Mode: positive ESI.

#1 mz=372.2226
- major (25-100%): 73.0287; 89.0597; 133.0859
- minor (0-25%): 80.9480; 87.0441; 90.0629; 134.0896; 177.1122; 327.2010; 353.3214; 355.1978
Likely formula C15H30O9 ([M+NH4]+, ion C15H34NO9+). Class: Carboxylic acids and derivatives. Estimated probability 0.99. It comes off at 5.6 min.
Peaks: 327.2010 = C14H31O8+ loss of CH3NO; 177.1122 = C8H17O4+ loss of C7H17NO5; 133.0859 = C6H13O3+; 89.0597 = C4H9O2+; 87.0441 = C4H7O2+; 73.0287 = C3H5O2+
Ranked candidates for C15H30O9 [M+NH4]+: 22% O=COCCOCCOCCOCCOCCOCCOCCO (in silico); 5% O=C(O)CCOCCOCCOCCOCCOCCOCCO; 73% not listed

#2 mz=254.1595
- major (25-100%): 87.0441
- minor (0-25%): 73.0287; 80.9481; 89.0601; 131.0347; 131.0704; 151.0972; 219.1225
Composition C10H24NO6+; not identified further. Estimated probability 1.00. It comes off at 5.3 min.
Peaks: 219.1225 = C10H19O5+ loss of H2O + NH3; 131.0704 = C6H11O3+ loss of C4H13NO3; 87.0441 = C4H7O2+ loss of C6H17NO4; 73.0287 = C3H5O2+ loss of C7H19NO4

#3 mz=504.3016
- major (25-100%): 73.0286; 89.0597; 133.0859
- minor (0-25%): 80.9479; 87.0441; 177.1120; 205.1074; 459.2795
Likely formula C21H42O12 ([M+NH4]+, ion C21H46NO12+). Class: Carboxylic acids and derivatives. Estimated probability 0.93. It comes off at 5.7 min.
Peaks: 459.2795 = C20H43O11+ loss of CH3NO; 205.1074 = C9H17O5+; 177.1120 = C8H17O4+; 133.0859 = C6H13O3+; 89.0597 = C4H9O2+; 87.0441 = C4H7O2+; 73.0286 = C3H5O2+

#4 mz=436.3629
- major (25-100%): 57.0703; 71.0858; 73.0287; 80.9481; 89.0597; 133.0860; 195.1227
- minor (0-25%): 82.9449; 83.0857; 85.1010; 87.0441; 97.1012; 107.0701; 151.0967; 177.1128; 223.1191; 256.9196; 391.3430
Likely formula C23H46O6 ([M+NH4]+, ion C23H50NO6+). Class: Carboxylic acids and derivatives. Estimated probability 0.90. It comes off at 5.8 min.
Peaks: 391.3430 = C22H47O5+ loss of CH3NO; 195.1227 = C8H19O5+; 151.0967 = C6H15O4+; 107.0701 = C4H11O3+; 85.1010 = C6H13+; 73.0287 = C3H5O2+; 71.0858 = C5H11+; 57.0703 = C4H9+
Ranked candidates for C23H46O6 [M+NH4]+: 21% CCCCCCCCCCCCCCOCCOCCOCCOCCOC=O (in silico); 79% not listed

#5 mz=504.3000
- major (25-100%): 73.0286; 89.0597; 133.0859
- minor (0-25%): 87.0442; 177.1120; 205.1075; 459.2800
Likely formula C21H42O12 ([M+NH4]+, ion C21H46NO12+). Class: Carboxylic acids and derivatives. Estimated probability 0.93. It comes off at 5.3 min.
Peaks: 459.2800 = C20H43O11+ loss of CH3NO; 205.1075 = C9H17O5+; 177.1120 = C8H17O4+; 133.0859 = C6H13O3+; 89.0597 = C4H9O2+; 87.0442 = C4H7O2+; 73.0286 = C3H5O2+

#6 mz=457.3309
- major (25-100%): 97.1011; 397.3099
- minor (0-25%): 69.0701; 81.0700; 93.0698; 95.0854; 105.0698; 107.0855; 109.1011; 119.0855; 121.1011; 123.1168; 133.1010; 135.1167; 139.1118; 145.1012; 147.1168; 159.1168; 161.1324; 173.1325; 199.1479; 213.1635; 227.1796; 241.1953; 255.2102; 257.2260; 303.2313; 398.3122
Composition C29H45O4+; not identified further. Estimated probability 0.98. It comes off at 5.2 min.
Peaks: 397.3099 = C27H41O2+ loss of C2H4O2; 303.2313 = C20H31O2+ loss of C9H14O2; 257.2260 = C19H29+; 255.2102 = C19H27+; 241.1953 = C18H25+; 227.1796 = C17H23+; 213.1635 = C16H21+; 199.1479 = C15H19+; 173.1325 = C13H17+; 161.1324 = C12H17+; 159.1168 = C12H15+; 147.1168 = C11H15+; 145.1012 = C11H13+; 139.1118 = C9H15O+; 135.1167 = C10H15+; 133.1010 = C10H13+; 123.1168 = C9H15+; 121.1011 = C9H13+; 119.0855 = C9H11+; 109.1011 = C8H13+; 107.0855 = C8H11+; 105.0698 = C8H9+; 97.1011 = C7H13+; 95.0854 = C7H11+; 93.0698 = C7H9+; 81.0700 = C6H9+; 69.0701 = C5H9+

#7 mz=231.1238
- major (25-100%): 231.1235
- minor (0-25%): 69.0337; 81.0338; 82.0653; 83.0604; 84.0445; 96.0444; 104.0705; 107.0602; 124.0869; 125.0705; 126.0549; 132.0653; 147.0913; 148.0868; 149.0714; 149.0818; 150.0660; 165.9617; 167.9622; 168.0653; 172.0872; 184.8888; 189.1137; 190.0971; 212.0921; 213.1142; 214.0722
Composition C12H15N4O+; not identified further. Estimated probability 1.00. It comes off at 5.7 min.
Peaks: 231.1235 = C12H15N4O+ (precursor); 213.1142 = C12H13N4+ loss of H2O; 190.0971 = C10H12N3O+ loss of C2H3N; 189.1137 = C10H13N4+ loss of C2H2O; 172.0872 = C10H10N3+ loss of C2H5NO; 150.0660 = C7H8N3O+ loss of C5H7N; 149.0818 = C7H9N4+ loss of C5H6O; 149.0714 = C8H9N2O+ loss of C4H6N2; 148.0868 = C8H10N3+ loss of C4H5NO; 147.0913 = C9H11N2+ loss of C3H4N2O; 125.0705 = C6H9N2O+ loss of C6H6N2; 124.0869 = C6H10N3+ loss of C6H5NO; 107.0602 = C6H7N2+ loss of C6H8N2O; 96.0444 = C5H6NO+ loss of C7H9N3; 84.0445 = C4H6NO+ loss of C8H9N3; 83.0604 = C4H7N2+ loss of C8H8N2O; 82.0653 = C5H8N+ loss of C7H7N3O; 81.0338 = C5H5O+ loss of C7H10N4; 69.0337 = C4H5O+ loss of C8H10N4

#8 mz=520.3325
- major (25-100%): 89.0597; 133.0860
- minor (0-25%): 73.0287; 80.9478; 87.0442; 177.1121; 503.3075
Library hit: undecaethylene glycol; C22H46O12; [M+NH4]+; OCCOCCOCCOCCOCCOCCOCCOCCOCCOCCOCCO. Belongs to Organic oxygen compounds / Organooxygen compounds. It comes off at 5.7 min.
Peaks: 503.3075 = C22H47O12+ loss of NH3; 177.1121 = C8H17O4+ (*CCOCCOCCOCCO); 133.0860 = C6H13O3+ (*CCOCCOCCO); 89.0597 = C4H9O2+ (*CCOCCO); 87.0442 = C4H7O2+

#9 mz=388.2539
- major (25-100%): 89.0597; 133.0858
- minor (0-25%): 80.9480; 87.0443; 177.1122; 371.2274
C16H34O9, seen as [M+NH4]+; assigned to Octaethylene glycol, OCCOCCOCCOCCOCCOCCOCCOCCO. Class: Organooxygen compounds. Estimated probability 0.90. It comes off at 5.3 min.
Peaks: 371.2274 = C16H35O9+ loss of NH3; 177.1122 = C8H17O4+ (*CCOCCOCCOCCO); 133.0858 = C6H13O3+ (*CCOCCOCCO); 89.0597 = C4H9O2+ (*CCOCCO); 87.0443 = C4H7O2+
Ranked candidates for C16H34O9 [M+NH4]+: 90% Octaethylene glycol, OCCOCCOCCOCCOCCOCCOCCOCCO; 10% not listed

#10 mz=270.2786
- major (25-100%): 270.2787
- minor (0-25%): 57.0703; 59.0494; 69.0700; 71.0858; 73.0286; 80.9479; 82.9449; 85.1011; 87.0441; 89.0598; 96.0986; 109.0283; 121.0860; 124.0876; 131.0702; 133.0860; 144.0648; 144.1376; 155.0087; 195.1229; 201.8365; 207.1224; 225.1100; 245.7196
Composition C17H36NO+; not identified further. Estimated probability 0.99. It comes off at 5.6 min.
Peaks: 270.2787 = C17H36NO+ (precursor); 144.1376 = C8H18NO+ loss of C9H18; 85.1011 = C6H13+ loss of C11H23NO; 71.0858 = C5H11+ loss of C12H25NO; 69.0700 = C5H9+; 59.0494 = C3H7O+; 57.0703 = C4H9+

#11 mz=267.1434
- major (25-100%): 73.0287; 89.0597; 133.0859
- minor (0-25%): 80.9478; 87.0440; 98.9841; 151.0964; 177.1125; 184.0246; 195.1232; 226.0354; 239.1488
Likely formula C11H22O7 ([M+H]+, ion C11H23O7+). Class: Carboxylic acids and derivatives. Estimated probability 0.98. It comes off at 5.7 min.
Peaks: 239.1488 = C10H23O6+ loss of CO; 195.1232 = C8H19O5+ loss of C3H4O2; 151.0964 = C6H15O4+ loss of C5H8O3; 133.0859 = C6H13O3+ loss of C5H10O4; 89.0597 = C4H9O2+ loss of C7H14O5; 87.0440 = C4H7O2+ loss of C7H16O5; 73.0287 = C3H5O2+ loss of C8H18O5
Ranked candidates for C11H22O7 [M+H]+: 21% O=COCCOCCOCCOCCOCCO (in silico); 79% not listed

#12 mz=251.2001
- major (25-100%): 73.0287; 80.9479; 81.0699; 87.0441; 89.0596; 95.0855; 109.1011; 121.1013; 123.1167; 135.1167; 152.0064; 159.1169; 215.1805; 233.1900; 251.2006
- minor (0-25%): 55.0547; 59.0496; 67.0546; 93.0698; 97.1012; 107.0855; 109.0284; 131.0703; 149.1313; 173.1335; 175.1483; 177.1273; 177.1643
Composition C16H27O2+; not identified further. Estimated probability 1.00. It comes off at 5.4 min.
Peaks: 251.2006 = C16H27O2+ (precursor); 233.1900 = C16H25O+ loss of H2O; 215.1805 = C16H23+ loss of 2 H2O; 177.1643 = C13H21+ loss of C3H6O2; 177.1273 = C12H17O+ loss of C4H10O; 175.1483 = C13H19+ loss of C3H8O2; 135.1167 = C10H15+ loss of C6H12O2; 123.1167 = C9H15+ loss of C7H12O2; 121.1013 = C9H13+ loss of C7H14O2; 109.1011 = C8H13+ loss of C8H14O2; 109.0284 = C6H5O2+ loss of C10H22; 107.0855 = C8H11+ loss of C8H16O2; 97.1012 = C7H13+ loss of C9H14O2; 95.0855 = C7H11+ loss of C9H16O2; 93.0698 = C7H9+ loss of C9H18O2; 87.0441 = C4H7O2+ loss of C12H20; 81.0699 = C6H9+ loss of C10H18O2; 73.0287 = C3H5O2+ loss of C13H22; 67.0546 = C5H7+ loss of C11H20O2; 59.0496 = C3H7O+ loss of C13H20O; 55.0547 = C4H7+ loss of C12H20O2

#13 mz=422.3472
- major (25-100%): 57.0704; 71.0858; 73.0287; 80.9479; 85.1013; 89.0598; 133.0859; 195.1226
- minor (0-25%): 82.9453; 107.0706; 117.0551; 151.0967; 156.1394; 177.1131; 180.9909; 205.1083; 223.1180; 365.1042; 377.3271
Likely formula C22H44O6 ([M+NH4]+, ion C22H48NO6+). Class: Carboxylic acids and derivatives. Estimated probability 0.93. It comes off at 5.6 min.
Peaks: 377.3271 = C21H45O5+ loss of CH3NO; 223.1180 = C9H19O6+ loss of C13H29N; 195.1226 = C8H19O5+; 151.0967 = C6H15O4+; 117.0551 = C5H9O3+; 107.0706 = C4H11O3+; 85.1013 = C6H13+; 73.0287 = C3H5O2+; 71.0858 = C5H11+; 57.0704 = C4H9+
Ranked candidates for C22H44O6 [M+NH4]+: 20% CCCCCCCCCCCCCOCCOCCOCCOCCOC=O (in silico); 80% not listed

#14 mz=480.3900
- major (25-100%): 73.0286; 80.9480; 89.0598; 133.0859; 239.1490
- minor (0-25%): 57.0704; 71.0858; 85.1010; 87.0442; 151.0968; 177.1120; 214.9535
Likely formula C25H50O7 ([M+NH4]+, ion C25H54NO7+). Class: Carboxylic acids and derivatives. Estimated probability 0.94. It comes off at 5.8 min.
Peaks: 239.1490 = C10H23O6+; 151.0968 = C6H15O4+; 87.0442 = C4H7O2+; 85.1010 = C6H13+; 73.0286 = C3H5O2+; 71.0858 = C5H11+; 57.0704 = C4H9+
Ranked candidates for C25H50O7 [M+NH4]+: 11% CCCCCCCCCCCCCCOCCOCCOCCOCCOCCOC=O (in silico); 5% CCCCCCCCCCCCCOCCOCCOCCOCCOCCOC(C)=O; 84% not listed

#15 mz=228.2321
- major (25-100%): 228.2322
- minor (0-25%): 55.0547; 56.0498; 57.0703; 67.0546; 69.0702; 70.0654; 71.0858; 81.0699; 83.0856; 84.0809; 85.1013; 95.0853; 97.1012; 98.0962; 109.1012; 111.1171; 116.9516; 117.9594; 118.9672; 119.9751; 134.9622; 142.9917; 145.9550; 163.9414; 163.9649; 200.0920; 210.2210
Likely formula C14H29NO ([M+H]+, ion C14H30NO+). Estimated probability 0.89. It comes off at 5.4 min.
Peaks: 228.2322 = C14H30NO+ (precursor); 210.2210 = C14H28N+ loss of H2O; 111.1171 = C8H15+ loss of C6H15NO; 109.1012 = C8H13+ loss of C6H17NO; 98.0962 = C6H12N+ loss of C8H18O; 97.1012 = C7H13+ loss of C7H17NO; 95.0853 = C7H11+ loss of C7H19NO; 85.1013 = C6H13+ loss of C8H17NO; 84.0809 = C5H10N+ loss of C9H20O; 83.0856 = C6H11+ loss of C8H19NO; 81.0699 = C6H9+ loss of C8H21NO; 71.0858 = C5H11+ loss of C9H19NO; 70.0654 = C4H8N+ loss of C10H22O; 69.0702 = C5H9+ loss of C9H21NO; 67.0546 = C5H7+ loss of C9H23NO; 57.0703 = C4H9+ loss of C10H21NO; 56.0498 = C3H6N+ loss of C11H24O; 55.0547 = C4H7+ loss of C10H23NO

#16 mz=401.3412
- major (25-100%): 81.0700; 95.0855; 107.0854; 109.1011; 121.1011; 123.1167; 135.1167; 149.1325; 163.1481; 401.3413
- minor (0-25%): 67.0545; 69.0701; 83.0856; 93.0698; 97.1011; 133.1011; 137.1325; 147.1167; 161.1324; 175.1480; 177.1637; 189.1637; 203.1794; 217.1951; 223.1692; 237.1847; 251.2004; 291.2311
Composition C27H45O2+; not identified further. Class: Steroids and steroid derivatives. Estimated probability 1.00. It comes off at 5.4 min.
Peaks: 401.3413 = C27H45O2+ (precursor); 291.2311 = C19H31O2+ loss of C8H14; 251.2004 = C16H27O2+ loss of C11H18; 237.1847 = C15H25O2+ loss of C12H20; 223.1692 = C14H23O2+ loss of C13H22; 217.1951 = C16H25+ loss of C11H20O2; 203.1794 = C15H23+ loss of C12H22O2; 189.1637 = C14H21+; 177.1637 = C13H21+; 175.1480 = C13H19+; 163.1481 = C12H19+; 161.1324 = C12H17+; 149.1325 = C11H17+; 147.1167 = C11H15+; 137.1325 = C10H17+; 135.1167 = C10H15+; 133.1011 = C10H13+; 123.1167 = C9H15+; 121.1011 = C9H13+; 109.1011 = C8H13+; 107.0854 = C8H11+; 97.1011 = C7H13+; 95.0855 = C7H11+; 93.0698 = C7H9+; 83.0856 = C6H11+; 81.0700 = C6H9+; 69.0701 = C5H9+; 67.0545 = C5H7+

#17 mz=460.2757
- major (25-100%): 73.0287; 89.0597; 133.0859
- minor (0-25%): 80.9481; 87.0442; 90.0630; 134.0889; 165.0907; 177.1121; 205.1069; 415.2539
Likely formula C19H38O11 ([M+NH4]+, ion C19H42NO11+). Class: Carboxylic acids and derivatives. Estimated probability 0.96. It comes off at 5.7 min.
Peaks: 415.2539 = C18H39O10+ loss of CH3NO; 177.1121 = C8H17O4+; 133.0859 = C6H13O3+; 89.0597 = C4H9O2+; 87.0442 = C4H7O2+; 73.0287 = C3H5O2+
Ranked candidates for C19H38O11 [M+NH4]+: 21% O=COCCOCCOCCOCCOCCOCCOCCOCCOCCO (in silico); 79% not listed

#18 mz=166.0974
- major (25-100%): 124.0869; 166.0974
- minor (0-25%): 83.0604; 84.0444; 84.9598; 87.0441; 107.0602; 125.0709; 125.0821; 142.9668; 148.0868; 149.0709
Composition C8H12N3O+; not identified further. Estimated probability 0.99. It comes off at 5.4 min.
Peaks: 166.0974 = C8H12N3O+ (precursor); 149.0709 = C8H9N2O+ loss of NH3; 148.0868 = C8H10N3+ loss of H2O; 125.0709 = C6H9N2O+ loss of C2H3N; 124.0869 = C6H10N3+ loss of C2H2O; 107.0602 = C6H7N2+ loss of C2H5NO; 84.0444 = C4H6NO+ loss of C4H6N2; 83.0604 = C4H7N2+ loss of C4H5NO

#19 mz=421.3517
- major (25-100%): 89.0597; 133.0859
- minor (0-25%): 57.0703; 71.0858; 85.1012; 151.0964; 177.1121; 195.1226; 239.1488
Likely formula C23H48O6 ([M+H]+, ion C23H49O6+). Class: Organooxygen compounds. Estimated probability 0.99. It comes off at 5.1 min.
Peaks: 239.1488 = C10H23O6+ loss of C13H26; 195.1226 = C8H19O5+; 151.0964 = C6H15O4+; 85.1012 = C6H13+; 71.0858 = C5H11+; 57.0703 = C4H9+
Ranked candidates for C23H48O6 [M+H]+: 48% 2-[2-[2-[2-(2-tridecoxyethoxy)ethoxy]ethoxy]ethoxy]ethanol, CCCCCCCCCCCCCOCCOCCOCCOCCOCCO; 52% not listed

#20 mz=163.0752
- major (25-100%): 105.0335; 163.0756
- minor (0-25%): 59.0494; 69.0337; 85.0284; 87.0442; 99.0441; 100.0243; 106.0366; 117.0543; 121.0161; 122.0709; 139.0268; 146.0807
Composition C10H11O2+; not identified further. Class: Benzene and substituted derivatives. Possibly formed in the source. Estimated probability 0.99. It comes off at 5.3 min.
Peaks: 163.0756 = C10H11O2+ (precursor); 105.0335 = C7H5O+ loss of C3H6O; 99.0441 = C5H7O2+ loss of C5H4; 87.0442 = C4H7O2+ loss of C6H4; 85.0284 = C4H5O2+ loss of C6H6; 69.0337 = C4H5O+ loss of C6H6O

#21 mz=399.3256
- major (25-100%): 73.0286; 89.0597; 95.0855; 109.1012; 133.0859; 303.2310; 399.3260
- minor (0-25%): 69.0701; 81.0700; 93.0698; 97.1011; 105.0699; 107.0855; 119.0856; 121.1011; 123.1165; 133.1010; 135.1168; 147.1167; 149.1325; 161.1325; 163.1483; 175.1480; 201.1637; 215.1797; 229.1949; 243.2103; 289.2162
Composition C27H43O2+; not identified further. Class: Steroids and steroid derivatives. Estimated probability 1.00. It comes off at 5.4 min.
Peaks: 399.3260 = C27H43O2+ (precursor); 303.2310 = C20H31O2+ loss of C7H12; 289.2162 = C19H29O2+ loss of C8H14; 243.2103 = C18H27+ loss of C9H16O2; 229.1949 = C17H25+ loss of C10H18O2; 215.1797 = C16H23+ loss of C11H20O2; 201.1637 = C15H21+ loss of C12H22O2; 175.1480 = C13H19+; 163.1483 = C12H19+; 161.1325 = C12H17+; 149.1325 = C11H17+; 147.1167 = C11H15+; 135.1168 = C10H15+; 133.1010 = C10H13+; 123.1165 = C9H15+; 121.1011 = C9H13+; 119.0856 = C9H11+; 109.1012 = C8H13+; 107.0855 = C8H11+; 105.0699 = C8H9+; 97.1011 = C7H13+; 95.0855 = C7H11+; 93.0698 = C7H9+; 81.0700 = C6H9+; 73.0286 = C3H5O2+; 69.0701 = C5H9+

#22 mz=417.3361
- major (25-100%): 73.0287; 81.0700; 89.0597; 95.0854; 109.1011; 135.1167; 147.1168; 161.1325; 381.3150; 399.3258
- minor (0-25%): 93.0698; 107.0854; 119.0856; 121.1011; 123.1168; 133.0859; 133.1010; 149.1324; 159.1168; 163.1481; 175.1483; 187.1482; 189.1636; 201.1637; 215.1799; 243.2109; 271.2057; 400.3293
Composition C27H45O3+; not identified further. Class: Steroids and steroid derivatives. Estimated probability 1.00. It comes off at 5.5 min.
Peaks: 399.3258 = C27H43O2+ loss of H2O; 381.3150 = C27H41O+ loss of 2 H2O; 271.2057 = C19H27O+ loss of C8H18O2; 243.2109 = C18H27+ loss of C9H18O3; 215.1799 = C16H23+; 201.1637 = C15H21+; 189.1636 = C14H21+; 187.1482 = C14H19+; 175.1483 = C13H19+; 163.1481 = C12H19+; 161.1325 = C12H17+; 159.1168 = C12H15+; 149.1324 = C11H17+; 147.1168 = C11H15+; 135.1167 = C10H15+; 133.1010 = C10H13+; 123.1168 = C9H15+; 121.1011 = C9H13+; 119.0856 = C9H11+; 109.1011 = C8H13+; 107.0854 = C8H11+; 95.0854 = C7H11+; 93.0698 = C7H9+; 81.0700 = C6H9+; 73.0287 = C3H5O2+

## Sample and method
Source given for the study: environmental samples
Instrument: Q Exactive
Preparation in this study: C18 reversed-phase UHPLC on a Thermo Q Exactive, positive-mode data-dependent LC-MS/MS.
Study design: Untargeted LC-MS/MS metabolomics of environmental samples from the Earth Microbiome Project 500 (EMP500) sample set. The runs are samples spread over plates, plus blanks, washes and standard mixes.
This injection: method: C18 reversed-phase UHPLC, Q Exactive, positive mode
Title: EMP 500 Metabolomics
MassIVE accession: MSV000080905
